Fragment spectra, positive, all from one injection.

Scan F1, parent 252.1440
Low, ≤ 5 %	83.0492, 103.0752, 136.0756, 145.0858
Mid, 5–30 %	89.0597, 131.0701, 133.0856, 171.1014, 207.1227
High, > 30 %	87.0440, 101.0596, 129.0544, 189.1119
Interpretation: The ion is C10H22NO6+. Estimated probability 1.00. tR 1.6 min.
Assigned peaks: 207.1227: C9H19O5+; 189.1119: C9H17O4+; 171.1014: C9H15O3+; 133.0856: C6H13O3+; 131.0701: C6H11O3+; 129.0544: C6H9O3+; 101.0596: C5H9O2+; 89.0597: C4H9O2+; 87.0440: C4H7O2+

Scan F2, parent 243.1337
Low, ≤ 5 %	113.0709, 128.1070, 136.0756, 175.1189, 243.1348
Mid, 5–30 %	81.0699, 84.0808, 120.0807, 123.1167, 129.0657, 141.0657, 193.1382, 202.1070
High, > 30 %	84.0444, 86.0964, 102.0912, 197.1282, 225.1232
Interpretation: Likely formula C11H18N2O4 ([M+H]+, ion C11H19N2O4+). Class: Carboxylic acids and derivatives. Estimated probability 0.89. tR 1.6 min.
Ranked candidates for C11H18N2O4 [M+H]+: CC(C)CC1NC(=O)C(CCC(=O)O)NC1=O (0.14); Pyroglutamylleucine, CC(C)CC(NC(=O)C1CCC(=O)N1)C(=O)O (0.06); 3-(5-butan-2-yl-3,6-dioxopiperazin-2-yl)propanoic acid, CCC(C)C1NC(=O)C(CCC(=O)O)NC1=O (0.04); PyroglutamylIsoleucine, CCC(C)C(NC(=O)C1CCC(=O)N1)C(=O)O (0.03); not listed (0.73)
Assigned peaks: 243.1348: C11H19N2O4+ precursor; 225.1232: C11H17N2O3+; 202.1070: C9H16NO4+; 197.1282: C10H17N2O2+; 141.0657: C6H9N2O2+; 129.0657: C5H9N2O2+; 123.1167: C9H15+; 120.0807: C8H10N+; 102.0912: C5H12NO+; 86.0964: C5H12N+; 84.0808: C5H10N+; 84.0444: C4H6NO+; 81.0699: C6H9+

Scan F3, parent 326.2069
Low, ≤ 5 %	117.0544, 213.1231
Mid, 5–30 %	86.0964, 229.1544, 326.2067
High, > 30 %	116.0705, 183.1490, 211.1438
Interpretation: Likely formula C16H27N3O4 ([M+H]+, ion C16H28N3O4+). Estimated probability 1.00. tR 1.7 min.
Ranked candidates for C16H27N3O4 [M+H]+: Pro-Ile-Pro, CCC(C)C(NC(=O)C1CCCN1)C(=O)N1CCCC1C(=O)O (0.47); Pro-Leu-Pro, CC(C)CC(NC(=O)C1CCCN1)C(=O)N1CCCC1C(=O)O (0.14); not listed (0.39)
Assigned peaks: 326.2067: C16H28N3O4+ precursor; 229.1544: C11H21N2O3+; 211.1438: C11H19N2O2+; 183.1490: C10H19N2O+; 116.0705: C5H10NO2+; 86.0964: C5H12N+

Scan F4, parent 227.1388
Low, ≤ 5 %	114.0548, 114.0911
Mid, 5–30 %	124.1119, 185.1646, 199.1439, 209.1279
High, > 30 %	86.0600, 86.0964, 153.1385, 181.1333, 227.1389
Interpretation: Likely formula C11H18N2O3 ([M+H]+, ion C11H19N2O3+). Class: Carboxylic acids and derivatives. Estimated probability 0.98. tR 1.7 min.
Ranked candidates for C11H18N2O3 [M+H]+: CC(C)CC1NC(=O)C2C(O)CCN2C1=O (0.27); cyclo(L-Leu-L-4-Hyp), CC(C)CC1NC(=O)C2CC(O)CN2C1=O (0.12); cyclo(2-Hydroxy-Pro-Leu), CC(C)CC1NC(=O)C2(O)CCCN2C1=O (0.09); CCC(C)C1NC(=O)C2C(O)CCN2C1=O (0.06); CC(C)CC1N=C(O)C2CCC(O)N2C1=O (0.06); not listed (0.40)
Assigned peaks: 227.1389: C11H19N2O3+ precursor; 209.1279: C11H17N2O2+; 199.1439: C10H19N2O2+; 181.1333: C10H17N2O+; 153.1385: C9H17N2+; 124.1119: C8H14N+; 114.0548: C5H8NO2+; 86.0964: C5H12N+; 86.0600: C4H8NO+

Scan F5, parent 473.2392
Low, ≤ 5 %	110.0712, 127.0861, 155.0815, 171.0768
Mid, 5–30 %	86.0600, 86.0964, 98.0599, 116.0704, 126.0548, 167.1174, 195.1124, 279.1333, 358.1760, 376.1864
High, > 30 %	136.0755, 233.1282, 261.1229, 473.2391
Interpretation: Likely formula C24H32N4O6 ([M+H]+, ion C24H33N4O6+). Class: Polypeptides. Estimated probability 0.99. tR 1.7 min.
Ranked candidates for C24H32N4O6 [M+H]+: O=C(O)C1CCCN1C(=O)C(Cc1ccc(O)cc1)NC(=O)C1CCCN1C(=O)C1CCCN1 (in silico) (0.23); not listed (0.77)
Assigned peaks: 473.2391: C24H33N4O6+ precursor; 376.1864: C19H26N3O5+; 358.1760: C19H24N3O4+; 279.1333: C14H19N2O4+; 261.1229: C14H17N2O3+; 233.1282: C13H17N2O2+; 195.1124: C10H15N2O2+; 171.0768: C7H11N2O3+; 167.1174: C9H15N2O+; 155.0815: C7H11N2O2+; 136.0755: C8H10NO+; 127.0861: C6H11N2O+; 126.0548: C6H8NO2+; 116.0704: C5H10NO2+; 110.0712: C5H8N3+; 98.0599: C5H8NO+; 86.0964: C5H12N+; 86.0600: C4H8NO+

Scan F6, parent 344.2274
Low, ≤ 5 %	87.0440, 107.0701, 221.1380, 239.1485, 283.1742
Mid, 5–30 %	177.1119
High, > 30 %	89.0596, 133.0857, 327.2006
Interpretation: Best structure, with high confidence: heptaethylene glycol, OCCOCCOCCOCCOCCOCCOCCO (C14H30O8, [M+NH4]+). Class: Organooxygen compounds. Estimated probability 0.96. tR 1.8 min.
Ranked candidates for C14H30O8 [M+NH4]+: heptaethylene glycol, OCCOCCOCCOCCOCCOCCOCCO (0.96); not listed (0.04)
Assigned peaks: 327.2006: C14H31O8+; 283.1742: C12H27O7+; 177.1119: C8H17O4+; 133.0857: C6H13O3+; 89.0596: C4H9O2+

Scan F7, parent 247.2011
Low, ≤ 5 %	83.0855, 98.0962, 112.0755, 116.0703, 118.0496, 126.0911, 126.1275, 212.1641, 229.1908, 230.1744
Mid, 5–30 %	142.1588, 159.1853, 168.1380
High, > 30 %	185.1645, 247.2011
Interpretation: Likely formula C12H26N2O3 ([M+H]+, ion C12H27N2O3+). Class: Carboxylic acids and derivatives. Estimated probability 0.86. tR 1.8 min.
Ranked candidates for C12H26N2O3 [M+H]+: NCCCCCCCCCNC(=O)OCCO (in silico) (0.13); not listed (0.87)
Assigned peaks: 247.2011: C12H27N2O3+ precursor; 185.1645: C10H21N2O+; 168.1380: C10H18NO+; 159.1853: C9H23N2+; 142.1588: C9H20N+; 118.0496: C4H8NO3+; 112.0755: C6H10NO+; 98.0962: C6H12N+; 83.0855: C6H11+

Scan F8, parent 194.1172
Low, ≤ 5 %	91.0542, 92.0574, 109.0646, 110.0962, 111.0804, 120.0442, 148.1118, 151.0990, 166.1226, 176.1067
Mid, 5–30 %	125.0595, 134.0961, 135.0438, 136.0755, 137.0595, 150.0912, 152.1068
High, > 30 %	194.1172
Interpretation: Likely formula C11H15NO2 ([M+H]+, ion C11H16NO2+). Estimated probability 0.82. tR 1.8 min.
Ranked candidates for C11H15NO2 [M+H]+: CC(=O)C1=C(C)NC(C)=C(C(C)=O)C1 (0.30); 1-(5-acetyl-4,6-dimethyl-1,4-dihydropyridin-3-yl)ethanone, CC(=O)C1=CNC(C)=C(C(C)=O)C1C (0.11); CC(=O)C1CC(O)=CC=C1N=C(C)C (0.03); not listed (0.56)
Assigned peaks: 194.1172: C11H16NO2+ precursor; 176.1067: C11H14NO+; 166.1226: C10H16NO+; 152.1068: C9H14NO+; 150.0912: C9H12NO+; 148.1118: C10H14N+; 137.0595: C8H9O2+; 136.0755: C8H10NO+; 135.0438: C8H7O2+; 134.0961: C9H12N+; 125.0595: C7H9O2+; 120.0442: C7H6NO+; 111.0804: C7H11O+; 110.0962: C7H12N+; 109.0646: C7H9O+; 91.0542: C7H7+

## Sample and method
Organism or sample type: Homo sapiens
Instrument: Q Exactive
Run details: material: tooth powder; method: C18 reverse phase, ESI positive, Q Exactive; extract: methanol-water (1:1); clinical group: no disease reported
Data set: phase2 1000 teeth
Keywords: Teeth, Stains
